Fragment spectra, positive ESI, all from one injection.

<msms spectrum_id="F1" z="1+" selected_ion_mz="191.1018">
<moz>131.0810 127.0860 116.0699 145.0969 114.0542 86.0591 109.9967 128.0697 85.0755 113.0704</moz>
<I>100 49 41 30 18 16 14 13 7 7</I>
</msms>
C7H15N2O4+; most likely C7H14N2O4 as [M+H]+. No structure assigned. Likely class: Carboxylic acids and derivatives. Estimated probability 0.96. It comes off at 625 s.
Peak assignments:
  m/z 85.0755 C4H9N2+ (loss of C3H6O4)
  m/z 86.0591 C4H8NO+ (loss of C3H7NO3)
  m/z 113.0704 C5H9N2O+ (loss of C2H6O3)
  m/z 114.0542 C5H8NO2+ (loss of C2H7NO2)
  m/z 116.0699 C5H10NO2+ (loss of C2H5NO2)
  m/z 127.0860 C6H11N2O+ (loss of CH2O2 + H2O)
  m/z 128.0697 C6H10NO2+ (loss of CH5NO2)
  m/z 131.0810 C5H11N2O2+ (loss of C2H4O2)
  m/z 145.0969 C6H13N2O2+ (loss of CH2O2)

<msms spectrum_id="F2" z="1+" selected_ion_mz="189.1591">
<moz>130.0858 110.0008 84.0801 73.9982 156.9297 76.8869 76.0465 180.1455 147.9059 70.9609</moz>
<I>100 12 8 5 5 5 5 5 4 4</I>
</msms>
The ion is C9H21N2O2+. Likely class: Carboxylic acids and derivatives. Estimated probability 0.92. It comes off at 1271 s.
Peak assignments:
  m/z 84.0801 C5H10N+ (loss of C4H11NO2)
  m/z 130.0858 C6H12NO2+ (loss of C3H9N)

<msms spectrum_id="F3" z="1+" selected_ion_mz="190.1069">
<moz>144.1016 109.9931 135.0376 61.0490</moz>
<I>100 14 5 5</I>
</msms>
The ion is C8H16NO4+. Estimated probability 0.99. It comes off at 329 s.
Peak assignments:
  m/z 144.1016 C7H14NO2+ (loss of CH2O2)

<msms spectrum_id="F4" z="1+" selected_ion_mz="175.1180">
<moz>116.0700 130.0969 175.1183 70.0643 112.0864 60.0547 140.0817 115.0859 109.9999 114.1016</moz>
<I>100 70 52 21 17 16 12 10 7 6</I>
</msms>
[M+H]+ of C6H14N4O2. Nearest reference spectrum Arginine, C(CCC(N)C(=O)O)N=C(N)N; the fit is partial, so an isomer is as likely. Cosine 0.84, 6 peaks. It comes off at 1482 s.
Peak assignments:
  m/z 70.0643 C4H8N+ (loss of C2H7N3O2)
  m/z 112.0864 C5H10N3+ (loss of CH5NO2)
  m/z 116.0700 C5H10NO2+ (loss of CH5N3)
  m/z 130.0969 C5H12N3O+ (loss of CH3NO)
  m/z 175.1183 C6H15N4O2+ (precursor)

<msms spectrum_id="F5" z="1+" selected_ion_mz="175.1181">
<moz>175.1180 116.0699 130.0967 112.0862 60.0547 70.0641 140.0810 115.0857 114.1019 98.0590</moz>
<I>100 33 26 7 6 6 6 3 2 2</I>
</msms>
C6H14N4O2, seen as [M+H]+. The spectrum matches Arginine, NC(N)=NCCCC(N)C(=O)O (MSI level 2). No standard was run, so an isomer is possible. Belongs to Carboxylic acids and derivatives. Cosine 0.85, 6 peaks. It comes off at 1503 s.
Peak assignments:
  m/z 70.0641 C4H8N+ (loss of C2H7N3O2)
  m/z 112.0862 C5H10N3+ (loss of CH5NO2)
  m/z 116.0699 C5H10NO2+ (piece *CCCC(N)C(=O)O)
  m/z 130.0967 C5H12N3O+ (loss of CH3NO)
  m/z 175.1180 C6H15N4O2+ (precursor)

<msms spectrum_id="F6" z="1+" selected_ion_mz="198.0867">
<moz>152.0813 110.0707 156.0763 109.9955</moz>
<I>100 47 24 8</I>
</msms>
Best structure, with high confidence: N-Acetylhistidine, CC(=O)NC(Cc1cnc[nH]1)C(=O)O (C8H11N3O3, [M+H]+). Estimated probability 0.92. It comes off at 458 s.
Ranked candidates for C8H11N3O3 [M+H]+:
  0.92 N-Acetylhistidine, CC(=O)NC(Cc1cnc[nH]1)C(=O)O
  0.08 something else
Peak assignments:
  m/z 110.0707 C5H8N3+ histidine immonium
  m/z 152.0813 C7H10N3O+ (loss of CH2O2)
  m/z 156.0763 C6H10N3O2+ (loss of C2H2O)

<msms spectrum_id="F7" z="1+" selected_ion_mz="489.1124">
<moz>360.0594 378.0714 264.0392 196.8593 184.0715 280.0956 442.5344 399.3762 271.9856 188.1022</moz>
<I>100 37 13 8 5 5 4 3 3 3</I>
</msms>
Putatively Citicoline (C14H26N4O11P2, [M+H]+): C[N+](C)(C)CCOP(=O)(O)OP(=O)([O-])OCC1OC(n2ccc(=N)nc2O)C(O)C1O A positional isomer or stereoisomer could give the same spectrum. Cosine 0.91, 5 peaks. It comes off at 781 s.
Peak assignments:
  m/z 280.0956 C9H20N3O3P2+
  m/z 378.0714 C10H22NO10P2+ (loss of C4H5N3O)

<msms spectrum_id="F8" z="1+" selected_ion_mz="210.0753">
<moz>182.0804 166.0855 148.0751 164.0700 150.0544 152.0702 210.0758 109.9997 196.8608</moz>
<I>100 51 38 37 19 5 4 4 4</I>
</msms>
C10H12NO4+; most likely C10H11NO4 as [M+H]+. No structure assigned. Estimated probability 0.92. It comes off at 806 s.
Peak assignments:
  m/z 148.0751 C9H10NO+ (loss of CH2O3)
  m/z 150.0544 C8H8NO2+ (loss of C2H4O2)
  m/z 152.0702 C8H10NO2+ (loss of C2H2O2)
  m/z 164.0700 C9H10NO2+ (loss of CH2O2)
  m/z 166.0855 C9H12NO2+ (loss of CO2)
  m/z 182.0804 C9H12NO3+ (loss of CO)
  m/z 210.0758 C10H12NO4+ (precursor)

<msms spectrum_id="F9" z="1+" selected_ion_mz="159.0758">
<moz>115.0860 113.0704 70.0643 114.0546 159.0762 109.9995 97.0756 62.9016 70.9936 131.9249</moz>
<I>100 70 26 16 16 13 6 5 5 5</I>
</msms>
C6H11N2O3+; most likely C6H10N2O3 as [M+H]+. No structure assigned. Likely class: Carboxylic acids and derivatives. Estimated probability 0.88. It comes off at 799 s.
Ranked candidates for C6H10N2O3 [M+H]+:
  0.09 3-amino-2-oxopiperidine-1-carboxylic acid, NC1CCCN(C(=O)O)C1=O
  0.05 2-oxo-1,3-diazepane-4-carboxylic acid, O=C1NCCCC(C(=O)O)N1
  0.86 something else
Peak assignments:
  m/z 70.0643 C4H8N+ (loss of C2H3NO3)
  m/z 97.0756 C5H9N2+ (loss of CH2O3)
  m/z 113.0704 C5H9N2O+ (loss of CH2O2)
  m/z 114.0546 C5H8NO2+ (loss of CH3NO)
  m/z 115.0860 C5H11N2O+ (loss of CO2)
  m/z 159.0762 C6H11N2O3+ (precursor)

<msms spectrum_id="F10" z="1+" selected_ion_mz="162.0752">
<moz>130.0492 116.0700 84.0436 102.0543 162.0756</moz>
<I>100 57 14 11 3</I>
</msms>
C6H12NO4+; most likely C6H11NO4 as [M+H]+. No structure assigned. Estimated probability 0.99. It comes off at 524 s.
Ranked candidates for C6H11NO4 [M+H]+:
  0.32 Glutamic acid gamma methyl ester, COC(=O)CCC(N)C(=O)O
  0.68 something else
Peak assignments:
  m/z 84.0436 C4H6NO+ (loss of C2H6O3)
  m/z 102.0543 C4H8NO2+ (loss of C2H4O2)
  m/z 116.0700 C5H10NO2+ (loss of CH2O2)
  m/z 130.0492 C5H8NO3+ (loss of CH4O)
  m/z 162.0756 C6H12NO4+ (precursor)

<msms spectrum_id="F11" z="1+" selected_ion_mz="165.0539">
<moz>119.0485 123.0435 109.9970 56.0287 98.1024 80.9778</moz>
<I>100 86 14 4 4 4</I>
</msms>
The ion is C9H9O3+. Estimated probability 0.97. It comes off at 622 s.
Peak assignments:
  m/z 119.0485 C8H7O+ (loss of CH2O2)
  m/z 123.0435 C7H7O2+ (loss of C2H2O)

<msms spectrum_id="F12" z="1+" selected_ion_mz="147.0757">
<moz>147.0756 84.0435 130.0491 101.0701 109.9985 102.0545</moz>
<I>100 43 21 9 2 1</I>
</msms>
Best structure, with high confidence: Glutamine, NC(=O)CCC(N)C(=O)O (C5H10N2O3, [M+H]+). Likely class: Carboxylic acids and derivatives. Estimated probability 0.91. It comes off at 758 s.
Ranked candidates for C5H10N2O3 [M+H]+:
  0.91 Glutamine, NC(=O)CCC(N)C(=O)O
  0.09 something else
Peak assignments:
  m/z 84.0435 C4H6NO+ (loss of CH5NO2)
  m/z 101.0701 C4H9N2O+ (loss of CH2O2)
  m/z 130.0491 C5H8NO3+ (loss of NH3)
  m/z 147.0756 C5H11N2O3+ (precursor)

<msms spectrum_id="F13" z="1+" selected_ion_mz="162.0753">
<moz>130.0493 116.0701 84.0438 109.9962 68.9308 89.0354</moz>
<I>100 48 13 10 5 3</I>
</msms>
C6H12NO4+; most likely C6H11NO4 as [M+H]+. No structure assigned. Estimated probability 0.99. It comes off at 502 s.
Ranked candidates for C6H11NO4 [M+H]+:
  0.32 Glutamic acid gamma methyl ester, COC(=O)CCC(N)C(=O)O
  0.68 something else
Peak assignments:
  m/z 84.0438 C4H6NO+ (loss of C2H6O3)
  m/z 116.0701 C5H10NO2+ (loss of CH2O2)
  m/z 130.0493 C5H8NO3+ (loss of CH4O)

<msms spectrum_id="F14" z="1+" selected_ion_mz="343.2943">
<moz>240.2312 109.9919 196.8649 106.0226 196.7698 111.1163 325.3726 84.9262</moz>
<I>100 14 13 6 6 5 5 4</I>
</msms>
The ion is C19H39N2O3+. Likely class: Carboxylic acids and derivatives. Estimated probability 0.99. It comes off at 251 s.
Peak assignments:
  m/z 111.1163 C8H15+
  m/z 240.2312 C15H30NO+ (loss of C4H9NO2)

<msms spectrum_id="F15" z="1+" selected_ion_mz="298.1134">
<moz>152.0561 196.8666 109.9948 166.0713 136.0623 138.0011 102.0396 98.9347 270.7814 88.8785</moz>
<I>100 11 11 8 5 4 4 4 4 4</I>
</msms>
The ion is C11H16N5O5+. Estimated probability 1.00. It comes off at 437 s.
Peak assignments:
  m/z 152.0561 C5H6N5O+ (loss of C6H10O4)
  m/z 166.0713 C6H8N5O+ (loss of C5H8O4)

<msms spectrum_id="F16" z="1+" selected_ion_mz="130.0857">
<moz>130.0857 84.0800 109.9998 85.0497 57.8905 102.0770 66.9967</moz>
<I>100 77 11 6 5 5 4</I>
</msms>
C6H12NO2+; most likely C6H11NO2 as [M+H]+. No structure assigned. Likely class: Carboxylic acids and derivatives. Estimated probability 0.98. It comes off at 1408 s.
Peak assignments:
  m/z 84.0800 C5H10N+ (loss of CH2O2)
  m/z 130.0857 C6H12NO2+ (precursor)

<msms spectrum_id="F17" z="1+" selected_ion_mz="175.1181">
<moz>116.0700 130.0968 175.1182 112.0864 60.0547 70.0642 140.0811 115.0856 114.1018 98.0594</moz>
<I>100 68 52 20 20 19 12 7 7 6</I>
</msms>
Tentative: Arginine (C6H14N4O2, [M+H]+), NC(N)=NCCCC(N)C(=O)O, or a close isomer. (Organic acids and derivatives > Carboxylic acids and derivatives). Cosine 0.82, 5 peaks. It comes off at 1524 s.
Peak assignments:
  m/z 70.0642 C4H8N+ (loss of C2H7N3O2)
  m/z 112.0864 C5H10N3+ (loss of CH5NO2)
  m/z 116.0700 C5H10NO2+ (loss of CH5N3)
  m/z 130.0968 C5H12N3O+ (loss of CH3NO)
  m/z 175.1182 C6H15N4O2+ (precursor)

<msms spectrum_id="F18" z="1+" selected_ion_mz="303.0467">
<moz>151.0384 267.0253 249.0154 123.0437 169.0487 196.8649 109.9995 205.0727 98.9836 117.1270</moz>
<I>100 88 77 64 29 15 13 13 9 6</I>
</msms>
C8H16O10P+; most likely C8H15O10P as [M+H]+. No structure assigned. Estimated probability 0.95. It comes off at 836 s.
Ranked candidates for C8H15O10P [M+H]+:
  0.09 O=C(O)CC1OC(COP(=O)(O)O)C(O)C(O)C1O
  0.04 O=C(O)C(=O)CC(O)CC(O)C(O)COP(=O)(O)O (in silico)
  0.87 something else
Peak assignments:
  m/z 98.9836 H4O4P+
  m/z 123.0437 C7H7O2+ (loss of CH9O8P)
  m/z 151.0384 C8H7O3+ (loss of H9O7P)
  m/z 249.0154 C8H10O7P+ (loss of 3 H2O)
  m/z 267.0253 C8H12O8P+ (loss of 2 H2O)

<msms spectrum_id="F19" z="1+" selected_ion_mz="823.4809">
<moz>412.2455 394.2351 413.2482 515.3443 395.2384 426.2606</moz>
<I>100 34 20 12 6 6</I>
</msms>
Unknown. It comes off at 274 s.

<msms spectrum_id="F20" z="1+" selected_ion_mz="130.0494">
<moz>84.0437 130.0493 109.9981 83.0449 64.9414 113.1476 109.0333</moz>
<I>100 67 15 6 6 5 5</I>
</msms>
C5H8NO3+; most likely C5H7NO3 as [M+H]+. No structure assigned. Estimated probability 0.97. It comes off at 722 s.
Ranked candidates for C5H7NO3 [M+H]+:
  0.15 Pyroglutamic acid, O=C1CCC(C(=O)O)N1
  0.85 something else
Peak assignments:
  m/z 84.0437 C4H6NO+ (loss of CH2O2)
  m/z 130.0493 C5H8NO3+ (precursor)

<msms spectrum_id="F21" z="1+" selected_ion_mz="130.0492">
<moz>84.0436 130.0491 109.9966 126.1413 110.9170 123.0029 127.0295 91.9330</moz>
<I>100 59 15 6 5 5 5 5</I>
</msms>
C5H8NO3+; most likely C5H7NO3 as [M+H]+. No structure assigned. Estimated probability 0.97. It comes off at 527 s.
Peak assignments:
  m/z 84.0436 C4H6NO+ (loss of CH2O2)
  m/z 130.0491 C5H8NO3+ (precursor)

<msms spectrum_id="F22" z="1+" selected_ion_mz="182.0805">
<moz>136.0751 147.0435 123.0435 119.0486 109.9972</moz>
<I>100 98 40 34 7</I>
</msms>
Best structure, with high confidence: Tyrosine, NC(Cc1ccc(O)cc1)C(=O)O (C9H11NO3, [M+H]+). Estimated probability 0.93. It comes off at 619 s.
Ranked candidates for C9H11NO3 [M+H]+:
  0.93 Tyrosine, NC(Cc1ccc(O)cc1)C(=O)O
  0.07 something else
Peak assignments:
  m/z 119.0486 C8H7O+ (loss of CH5NO2)
  m/z 123.0435 C7H7O2+ (loss of C2H5NO)
  m/z 136.0751 C8H10NO+ tyrosine immonium
  m/z 147.0435 C9H7O2+ (loss of H2O + NH3)

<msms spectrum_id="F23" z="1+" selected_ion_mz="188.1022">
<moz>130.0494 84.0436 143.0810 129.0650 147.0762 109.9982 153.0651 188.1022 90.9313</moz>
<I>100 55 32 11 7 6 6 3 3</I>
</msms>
C7H14N3O3+; most likely C7H13N3O3 as [M+H]+. No structure assigned. Likely class: Carboxylic acids and derivatives. Estimated probability 0.93. It comes off at 706 s.
Ranked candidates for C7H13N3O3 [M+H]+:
  0.11 CC(=N)NC(=O)CCC(N)C(=O)O (in silico)
  0.06 C=C(N)NC(CCC(N)=O)C(=O)O (in silico)
  0.83 something else
Peak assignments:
  m/z 84.0436 C4H6NO+ (loss of C3H8N2O2)
  m/z 129.0650 C5H9N2O2+ (loss of C2H5NO)
  m/z 130.0494 C5H8NO3+ (loss of C2H6N2)
  m/z 143.0810 C6H11N2O2+ (loss of CH3NO)
  m/z 147.0762 C5H11N2O3+ (loss of C2H3N)
  m/z 153.0651 C7H9N2O2+ (loss of H2O + NH3)
  m/z 188.1022 C7H14N3O3+ (precursor)

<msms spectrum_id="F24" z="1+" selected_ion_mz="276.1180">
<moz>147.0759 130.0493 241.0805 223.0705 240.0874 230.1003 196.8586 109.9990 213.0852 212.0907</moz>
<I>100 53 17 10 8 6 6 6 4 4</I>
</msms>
The ion is C10H18N3O6+. Likely class: Carboxylic acids and derivatives. Estimated probability 1.00. It comes off at 770 s.
Peak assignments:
  m/z 109.9990 C3N3O2+ (loss of C7H18O4)
  m/z 130.0493 C5H8NO3+ (loss of C5H10N2O3)
  m/z 147.0759 C5H11N2O3+ (loss of C5H7NO3)
  m/z 213.0852 C9H13N2O4+ (loss of CH5NO2)
  m/z 223.0705 C10H11N2O4+ (loss of 2 H2O + NH3)
  m/z 241.0805 C10H13N2O5+ (loss of H2O + NH3)

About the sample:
Source: Schizosaccharomyces pombe
Mass spectrometer: LTQ Orbitrap Classic (Thermo Scientific)
Preparation in this study: Cell extracts analysed by HILIC (ZIC-pHILIC 150x2.1 mm, 5 um) on an LTQ Orbitrap with electrospray, positive mode, m/z 100-1000.
Run details: material: cell extract
Project: MetaboLights MTBLS316 - GNPS Specific biomarkers for stochastic division patterns and starvation-induced quiescence under limited glucose levels in fission yeast
Repository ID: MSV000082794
